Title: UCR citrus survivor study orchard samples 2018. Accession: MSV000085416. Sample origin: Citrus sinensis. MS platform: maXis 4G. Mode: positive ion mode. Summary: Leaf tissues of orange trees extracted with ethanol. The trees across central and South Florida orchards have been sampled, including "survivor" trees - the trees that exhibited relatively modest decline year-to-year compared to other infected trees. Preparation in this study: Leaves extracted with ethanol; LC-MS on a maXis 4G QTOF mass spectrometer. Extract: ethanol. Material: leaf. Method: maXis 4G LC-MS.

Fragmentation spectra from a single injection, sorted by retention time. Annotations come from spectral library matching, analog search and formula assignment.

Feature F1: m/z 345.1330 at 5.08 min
81.0304	1
175.0382	1
203.0352	4
215.0358	2
215.0684	2
219.0285	1
227.0703	1
229.0481	2
231.0288	6	C12H7O5+ loss of C7H14O
231.0635	1
239.0686	1
243.0675	1
243.1743	1
245.0784	3
257.0810	3	C15H13O4+ loss of C4H8O2
269.0788	4
273.0753	12	C15H13O5+ loss of C4H8O
274.0763	2
285.1118	56	C17H17O4+ loss of C2H4O2
286.1184	9
287.1247	2
297.1152	2
299.1271	5	C18H19O4+ loss of CH2O2
327.1221	28	C19H19O5+ loss of H2O
328.1274	3
345.1333	100	C19H21O6+ precursor
What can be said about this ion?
C19H21O6+; most likely C19H20O6 as [M+H]+. No structure assigned. Class: Coumarins and derivatives. (p = 0.94)

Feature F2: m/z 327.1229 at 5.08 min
115.0537	2
155.0880	3
211.0767	6
215.0711	6	C13H11O3+ loss of C6H8O2
225.0905	3
227.0694	5	C14H11O3+ loss of C5H8O2
229.0490	3
229.0876	3
231.0683	4
239.0695	9	C15H11O3+ loss of C4H8O2
240.0717	3
241.0494	6	C14H9O4+ loss of C5H10O
242.0550	2
243.0647	5	C14H11O4+ loss of C5H8O
253.0849	4	C16H13O3+ loss of C3H6O2
255.0639	4	C15H11O4+ loss of C4H8O
257.0815	9	C15H13O4+ loss of C4H6O
259.1008	3
267.1003	3
269.0806	9	C16H13O4+ loss of C3H6O
270.0832	2
271.0953	17	C16H15O4+ loss of C3H4O
285.1124	100	C17H17O4+ loss of C2H2O
286.1166	16
287.1222	3
297.1128	8	C18H17O4+ loss of CH2O
299.1273	9	C18H19O4+ loss of CO
309.1114	2
327.1231	30	C19H19O5+ precursor
What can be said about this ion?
Ion formula C19H19O5+; adduct and structure open. (p = 0.95) Co-elutes with F1, which gives this ion as a fragment: possibly formed in the source.

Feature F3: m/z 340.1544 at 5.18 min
95.0862	7	C7H11+
105.0322	12
119.0862	6	C9H11+
120.0450	79	C7H6NO+
121.0497	13
121.1007	9	C9H13+
138.0544	5	C7H8NO2+
147.0830	8
147.1151	6
149.0578	6
154.0774	6
157.1001	12
161.1357	6
201.0261	6
201.1592	10
204.1013	74	C12H14NO2+ loss of C8H8O2
205.1061	8
240.9966	6
270.0722	11
275.1970	14
278.1167	5	C18H16NO2+ loss of C2H6O2
281.0587	5
282.1102	6
285.1501	5
286.1917	8
291.1063	10
293.0560	5
294.0561	8
296.1025	6
297.1482	8	C19H21O3+ loss of HNCO
298.1270	7
308.0892	6
309.0970	12
321.1442	5
324.1221	100	C19H18NO4+ loss of CH4
325.1226	22
What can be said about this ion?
Ion formula C20H22NO4+; adduct and structure open. (p = 0.98)

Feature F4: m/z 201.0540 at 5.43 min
91.0542	2
115.0533	9	C9H7+ loss of C3H2O3
116.0586	1
117.0708	9	C9H9+ loss of C3O3
119.0847	1
127.0558	3
128.0614	7	C10H8+•
129.0683	3
131.0479	6
132.0544	2
133.1007	2
144.0520	1
145.0646	11	C10H9O+ loss of C2O2
145.1005	1
146.0699	2
147.0437	4	C9H7O2+ loss of C3H2O
147.1137	1
148.0470	1
155.0584	2
155.0864	2
156.0507	1
157.0641	3	C11H9O+ loss of CO2
158.0715	4
159.0438	21	C10H7O2+ loss of C2H2O
159.1154	1
160.0485	1
161.1322	1
171.0453	7
172.0518	8	C11H8O2+•
173.0595	23	C11H9O2+ loss of CO
173.0973	3
174.0621	3
174.0994	1
186.0647	1
199.0425	1
201.0544	100	C12H9O3+ precursor
Which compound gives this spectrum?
Ion formula C12H9O3+; adduct and structure open. Possibly formed in the source. (p = 0.94)

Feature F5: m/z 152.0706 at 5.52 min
89.0391	2
94.0379	3
95.0493	10	C6H7O+ loss of C2H3NO
106.0653	6	C7H8N+ loss of CH2O2
107.0494	15	C7H7O+ loss of CH3NO
120.0564	6
121.0606	2
125.0615	1
133.0543	2
134.0595	18	C8H8NO+ loss of H2O
135.0679	64	C8H9NO+•
136.0719	2
152.0708	100	C8H10NO2+ precursor
What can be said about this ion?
Ion formula C8H10NO2+; adduct and structure open. (p = 1.00)

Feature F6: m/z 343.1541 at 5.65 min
83.0489	22	C5H7O+
146.0350	5
161.0596	64	C10H9O2+ loss of C10H14O3
163.0758	6	C10H11O2+ loss of C10H12O3
165.0183	26	C8H5O4+ loss of C12H18O
165.0694	6	C13H9+ loss of C7H14O5
175.0753	37	C11H11O2+ loss of C9H12O3
176.0773	5
178.0783	5
195.0785	6
219.0787	6
219.1019	6	C13H15O3+ loss of C7H8O2
222.0637	8
223.0723	7
224.0806	6
233.0951	10	C17H13O+ loss of C3H10O4
234.0678	6
235.0742	11
237.0896	6
239.1064	5	C16H15O2+ loss of C4H8O3
252.0748	5
261.0911	15	C18H13O2+ loss of C2H10O3
265.0835	30
265.1203	5
266.0885	5
267.0990	7
278.0962	6
285.0790	7
293.1176	19	C19H17O3+ loss of CH6O2
294.1212	8
297.1126	13	C18H17O4+ loss of C2H6O
299.1272	5	C18H19O4+ loss of C2H4O
311.1270	100	C19H19O4+ loss of CH4O
312.1315	25
341.1386	13
343.1537	69	C20H23O5+ precursor
Which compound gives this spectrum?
C20H23O5+; most likely C20H22O5 as [M+H]+. No structure assigned. (p = 0.91)

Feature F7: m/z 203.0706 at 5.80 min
91.0523	1
115.0533	1
119.0491	1	C8H7O+ loss of C4H4O2
128.0597	2
129.0688	1
131.0494	1
132.0573	1
134.0372	2
147.0446	7	C9H7O2+ loss of C3H4O
147.0807	3	C10H11O+ loss of C2O2
147.1184	1
148.0495	1
171.0630	1
175.0387	35	C10H7O3+ loss of C2H4
175.0759	1
176.0425	6
181.0908	1
203.0705	100	C12H11O3+ precursor
Best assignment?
C12H11O3+; most likely C12H10O3 as [M+H]+. No structure assigned. (p = 0.96).
Chance of each structure for C12H10O3 [M+H]+: 7-hydroxy-8-prop-2-enylchromen-2-one, C=CCc1c(O)ccc2ccc(=O)oc12 0.34 | 8-methyl-8,9-dihydrofuro[2,3-h]chromen-2-one, CC1Cc2c(ccc3ccc(=O)oc23)O1 0.07 | 6-hydroxy-5-prop-2-enylchromen-4-one, C=CCc1c(O)ccc2occc(=O)c12 0.05 | 6-hydroxy-5-prop-2-enylchromen-2-one, C=CCc1c(O)ccc2oc(=O)ccc12 0.04 | 7-allyloxycoumarin, C=CCOc1ccc2ccc(=O)oc2c1 0.04 | not listed 0.46

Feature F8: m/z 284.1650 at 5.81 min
130.0648	2
167.0719	8
168.0795	9
180.0822	20
181.0883	96	C13H11N+•
182.0927	15
183.0966	3
184.1100	4
194.0998	5
195.1051	4
196.1128	100	C14H14N+ loss of C4H8O2
197.1160	17
198.1279	6	C14H16N+ loss of C4H6O2
208.1149	4
209.0831	3
210.1257	3
223.1324	3
224.1069	16	C15H14NO+ loss of C3H8O
225.1114	6
236.1433	5	C17H18N+ loss of CH4O2
238.1587	14	C17H20N+ loss of CH2O2
239.1613	5
248.1420	3
256.0637	6
266.1540	46	C18H20NO+ loss of H2O
267.1570	8
271.0864	2
284.1679	5	C18H22NO2+ precursor
Identity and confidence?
C18H22NO2+; most likely C18H21NO2 as [M+H]+. No structure assigned. (p = 0.91)

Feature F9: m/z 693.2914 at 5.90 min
85.0628	4
171.0833	3
175.0385	10	C10H7O3+
176.0419	3
187.0436	4
199.0745	4	C13H11O2+
203.0366	3
203.0712	4	C12H11O3+
217.0849	6	C13H13O3+
227.0709	36	C14H11O3+
228.0746	5
229.0522	5
229.0797	4
245.0805	76	C14H13O4+
246.0832	15
285.0462	3
299.0961	3
301.0372	3
329.1389	100	C19H21O5+
330.1395	20
338.1090	4
345.2394	5
347.1510	20
347.2503	10
348.1535	10
348.2578	3
349.2237	3
351.1209	34	C21H19O5+
352.1220	4
353.1353	5
365.1529	4
369.1293	97	C28H17O+
370.1353	17
387.1431	4
419.1132	3
691.2125	3
What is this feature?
Ion formula C38H45O12+; adduct and structure open. (p = 0.99)

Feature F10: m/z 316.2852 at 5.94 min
79.0551	1	C6H7+
83.0863	1	C6H11+
93.0684	1
95.0853	2	C7H11+
102.0577	1
107.0866	2
109.0989	2
111.1186	1
119.0876	1
120.0449	14
121.0497	2
121.1010	2	C9H13+ loss of C9H25NO3
135.0796	1	C9H11O+ loss of C9H27NO2
157.1120	1
177.0869	1
191.1103	1
204.1045	2
209.1158	1
229.0862	1
231.0713	2
241.1460	1
250.2551	1
255.1226	1
262.2546	3
268.0626	1
269.1406	2
271.0487	1
280.2124	1
280.2645	14	C18H34NO+ loss of 2 H2O
281.2686	3
284.0724	1
286.0706	2
287.0748	1
298.2748	17	C18H36NO2+ loss of H2O
299.2798	2
316.2852	100	C18H38NO3+ precursor
Identity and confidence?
Ion formula C18H38NO3+; adduct and structure open. (p = 0.98).
Chance of each structure for C18H37NO3 [M+H]+: Prosopine, CC(O)CCCCCCCCCCC1CCC(O)C(CO)N1 0.29 | not listed 0.71

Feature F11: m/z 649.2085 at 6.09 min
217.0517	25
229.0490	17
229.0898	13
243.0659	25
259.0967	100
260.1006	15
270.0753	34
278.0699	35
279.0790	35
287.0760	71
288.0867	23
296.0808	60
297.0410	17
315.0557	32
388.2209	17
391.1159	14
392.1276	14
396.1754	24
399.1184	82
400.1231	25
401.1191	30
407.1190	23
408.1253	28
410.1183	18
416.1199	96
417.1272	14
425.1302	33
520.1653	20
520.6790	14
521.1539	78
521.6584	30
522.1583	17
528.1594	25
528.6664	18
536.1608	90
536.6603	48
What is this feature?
Unknown.

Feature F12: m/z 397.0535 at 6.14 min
137.0993	2
145.0254	25	C7H4F3+
150.0316	3
170.0406	7
172.0353	4
173.0206	85
174.0256	10
190.0474	6	C8H7F3NO+
200.1081	3
208.0141	61	C8H6ClF3N+ loss of C8H6F3NO
209.0158	3
210.0102	12
211.0162	3
254.0629	2
255.0751	2
259.0811	2
267.0478	2
272.0711	3
284.0967	2
285.0489	3
290.0794	4
316.1273	2
331.0366	3
349.0617	3
377.1075	2
386.1098	7
397.0555	100	C16H12ClF6N2O+ precursor
Annotation?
Level 3: C16H11ClF6N2O | [M+H]+ | Fluopyram or isomer | c1(C(F)(F)F)cnc(CCNC(=O)c2ccccc2C(F)(F)F)c(Cl)c1

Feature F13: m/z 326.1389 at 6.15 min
105.0342	3
204.0630	4
227.0606	3
239.0705	3
242.0796	3
245.0798	3
255.0520	11	C14H9NO4+•
256.0538	3
270.0758	100	C15H12NO4+ loss of C4H8
271.0805	12
272.0874	2
285.1082	2
297.1124	4
326.1399	8	C19H20NO4+ precursor
Annotation?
Ion formula C19H20NO4+; adduct and structure open. (p = 1.00).
Chance of each structure for C19H19NO4 [M+H]+: Junosine, CC(C)=CCc1c(O)cc2c(c1O)c(=O)c1cccc(O)c1n2C 0.22 | Buxifoliadine C, COc1cc2[nH]c3c(O)cccc3c(=O)c2c(O)c1CC=C(C)C 0.10 | Glycocitrine-I, CC(C)=CCc1c(O)cc(O)c2c(=O)c3cccc(O)c3n(C)c12 0.06 | not listed 0.62

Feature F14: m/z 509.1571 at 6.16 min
131.0477	3
171.1156	2
189.0543	4
203.0673	2
215.0725	2
215.1419	2
229.0853	10	C14H13O3+
251.0684	26	C14H12NaO3+
252.0717	7
265.0837	100	C15H14NaO3+
266.0884	22
267.0609	7
268.0661	3
269.0773	6	C14H14NaO4+
281.0784	80	C15H14NaO4+
282.0808	18
299.0880	14	C15H16NaO5+
300.0945	3
433.3109	2
490.1909	3
509.1571	44	C29H26NaO7+ precursor
Identity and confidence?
C29H26NaO7+; most likely C29H26O7 as [M+Na]+. No structure assigned. Class: Coumarins and derivatives. (p = 0.92)

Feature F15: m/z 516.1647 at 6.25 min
189.0553	3
229.0818	3
257.0679	10	C14H11NO4+•
267.0984	7
268.1030	10
269.1054	7
271.0822	6	C12H15O7+
272.0917	100	C15H14NO4+
273.0948	18
274.0707	4
516.1658	17	C29H26NO8+ precursor
Best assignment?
Ion formula C29H26NO8+; adduct and structure open. Class: Quinolines and derivatives. (p = 0.99)

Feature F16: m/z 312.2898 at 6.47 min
79.0546	3
81.0688	6
86.0600	14	C4H8NO+
95.0857	4	C7H11+
96.0889	2
97.1034	2
105.0691	3
109.0988	3
119.0850	6	C9H11+ loss of C10H27NO2
123.0807	3
123.1194	3
175.1461	3
225.0457	2
257.0794	2
259.2413	3
264.2667	3
276.2691	7	C19H34N+ loss of 2 H2O
294.2787	100	C19H36NO+ loss of H2O
295.2328	2
295.2812	28
312.2900	8	C19H38NO2+ precursor
Which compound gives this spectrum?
C19H38NO2+; most likely C19H37NO2 as [M+H]+. No structure assigned. (p = 0.95)

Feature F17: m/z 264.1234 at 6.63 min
81.0335	2
106.0662	3
113.0597	22	C6H9O2+ loss of C8H9NO2
114.0626	2
116.0487	3
133.0516	3
134.0598	100	C8H8NO+ loss of C6H10O3
135.0632	9
151.0630	15	C8H9NO2+•
264.1219	4	C14H18NO4+ precursor
What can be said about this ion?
C14H18NO4+; most likely C14H17NO4 as [M+H]+. No structure assigned. (p = 0.99)

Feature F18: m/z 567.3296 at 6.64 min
99.0427	1
145.1026	1
147.1195	1
157.1018	1
161.1327	1
171.1170	1
173.1356	1
196.1129	1
227.1470	1
316.0783	1
323.1501	1
324.1257	2
337.1364	1
413.2710	1
414.2700	1
415.2748	2
435.2521	3	C26H36NaO4+ loss of C6H12O3
436.2540	1
489.3009	1
507.3087	35	C30H44NaO5+ loss of C2H4O2
508.3122	13
509.3132	3
567.3304	100	C32H48NaO7+ precursor
Annotation?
C32H48NaO7+; most likely C32H48O7 as [M+Na]+. No structure assigned. (p = 0.96)
